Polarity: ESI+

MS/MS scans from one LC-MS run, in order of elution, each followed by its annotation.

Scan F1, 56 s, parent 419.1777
70.0654[32] <C4H8N+>
72.0812[30] <C4H10N+>
86.0966[100] <C5H12N+>
88.0394[32] <C3H6NO2+>
101.0709[16] <C4H9N2O+>
127.0503[98] <C5H7N2O2+>
132.1022[45] <C6H14NO2+>
145.0608[44] <C5H9N2O3+>
166.0865[18] <C9H12NO2+>
173.0557[92] <C6H9N2O4+>
201.1232[44] <C9H17N2O3+>
247.1289[77] <C10H19N2O5+ (loss of C6H8N2O4)>
288.0821[53] <C10H14N3O7+ (loss of C6H13NO2)>
355.1625[15] <C15H23N4O6+ (loss of CH2O2 + H2O)>
Ion C16H27N4O9+, likely [M+H]+ of C16H26N4O9; structure open. Likely class: Polypeptides.
Structure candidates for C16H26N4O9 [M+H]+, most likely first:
  CC(C)CC(NC(=O)C(CC(=O)O)NC(=O)C(CC(=O)O)NC(=O)CN)C(=O)O (in silico) 7%
  CCC(C)C(NC(=O)C(CC(=O)O)NC(=O)C(CC(=O)O)NC(=O)CN)C(=O)O (in silico) 5%
  other 88%

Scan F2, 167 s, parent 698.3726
70.0654[100] <C4H8N+>
72.0811[15] <C4H10N+>
84.0447[7] <C4H6NO+>
84.0808[11] <C5H10N+>
86.0965[26] <C5H12N+>
110.0715[8] <C5H8N3+>
120.0807[7] <C8H10N+>
127.0866[68] <C6H11N2O+>
129.1024[13] <C6H13N2O+>
155.0816[67] <C7H11N2O2+>
169.1332[14] <C9H17N2O+>
252.1341[35] <C12H18N3O3+>
323.2075[13]
351.2030[9]
Ion C31H52N7O11+, likely [M+H]+ of C31H51N7O11; structure open. Likely class: Polypeptides.
Structure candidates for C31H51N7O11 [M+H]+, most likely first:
  CCC(C)C(NC(=O)C(CCC(=O)O)NC(=O)C(CO)NC(=O)C(NC(=O)C1CCCN1C(=O)C1CCCN1C(=O)CN)C(C)C)C(=O)O (in silico) 7%
  CC(C)CC(NC(=O)C(CCC(=O)O)NC(=O)C(CO)NC(=O)C(NC(=O)C1CCCN1C(=O)C1CCCN1C(=O)CN)C(C)C)C(=O)O (in silico) 6%
  other 87%

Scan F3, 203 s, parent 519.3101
70.0655[12] <C4H8N+>
86.0966[13] <C5H12N+>
126.0221[100] <C2H8NO3S+>
159.1171[10] <C12H15+>
161.1326[9] <C12H17+>
199.1485[7] <C15H19+>
271.0603[13]
281.2258[18] <C21H29+>
305.2260[15]
323.2369[41]
341.2477[16] <C23H33O2+ (loss of C2H14N2O5S)>
448.2521[30] <C25H38NO4S+ (loss of H9NO3)>
466.2625[81] <C25H40NO5S+ (loss of 2 H2O + NH3)>
467.2650[12]
Ion C25H47N2O7S+, likely [M+NH4]+ of C25H43NO7S; structure open. Likely class: Steroids and steroid derivatives.
Structure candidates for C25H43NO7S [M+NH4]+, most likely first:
  CC(CC(=O)NCCS(=O)(=O)O)C1CCC2C3C(O)CC4CC(O)CCC4(C)C3CC(O)C12C 16%
  CC(CC(=O)NCCS(=O)(=O)O)C1CCC2C3C(O)C(O)C4CC(O)CCC4(C)C3CCC12C (in silico) 12%
  CC12CCC(O)CC1CC(O)C1C2CC(O)C2(C)C(CCCC(=O)NCCS(=O)(=O)O)CCC12 4%
  other 68%

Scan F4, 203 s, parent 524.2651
70.0654[14] <C4H8N+>
72.0810[9] <C4H10N+>
84.0447[4]
84.0808[6] <C5H10N+>
86.0965[17] <C5H12N+>
110.0714[3]
120.0809[7] <C8H10N+>
129.1026[5]
148.0040[100]
381.2408[4]
399.2487[6]
488.2447[7]
506.2543[19] <C25H41NNaO6S+ (loss of H2O)>
524.2660[11] <C25H43NNaO7S+ (precursor)>
Ion C25H43NNaO7S+, likely [M+Na]+ of C25H43NO7S; structure open. Likely class: Steroids and steroid derivatives.
Structure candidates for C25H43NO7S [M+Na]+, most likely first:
  CC(CC(=O)NCCS(=O)(=O)O)C1CCC2C3C(O)C(O)C4CC(O)CCC4(C)C3CCC12C (in silico) 12%
  CC12CCC(O)CC1CC(O)C1C2CC(O)C2(C)C(CCCC(=O)NCCS(=O)(=O)O)CCC12 4%
  other 84%

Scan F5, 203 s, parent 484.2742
70.0654[19] <C4H8N+>
72.0811[18] <C4H10N+>
86.0966[29] <C5H12N+>
120.0805[10] <C8H10N+>
126.0220[100] <C2H8NO3S+>
129.1021[10]
159.1173[13] <C12H15+>
161.1325[8] <C12H17+>
281.2264[8] <C21H29+>
305.2258[8] <C23H29+ (loss of C2H13NO6S)>
323.2366[26] <C23H31O+ (loss of C2H11NO5S)>
341.2479[14] <C23H33O2+ (loss of C2H9NO4S)>
448.2517[11] <C25H38NO4S+ (loss of 2 H2O)>
466.2617[25] <C25H40NO5S+ (loss of H2O)>
Tentative composition C25H42NO6S+.
Structure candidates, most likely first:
  CC(CC(=O)NCCS(=O)(=O)O)C1CCC2C3C(O)CC4CC(=O)CCC4(C)C3CCC12C as [M+H]+ (in silico) 7%
  CC(CC(=O)NCCS(=O)(=O)O)C1CCC2C3C(O)C(O)C4CC(O)CCC4(C)C3CCC12C as [M+H-H2O]+ (in silico) 4%
  other 89%
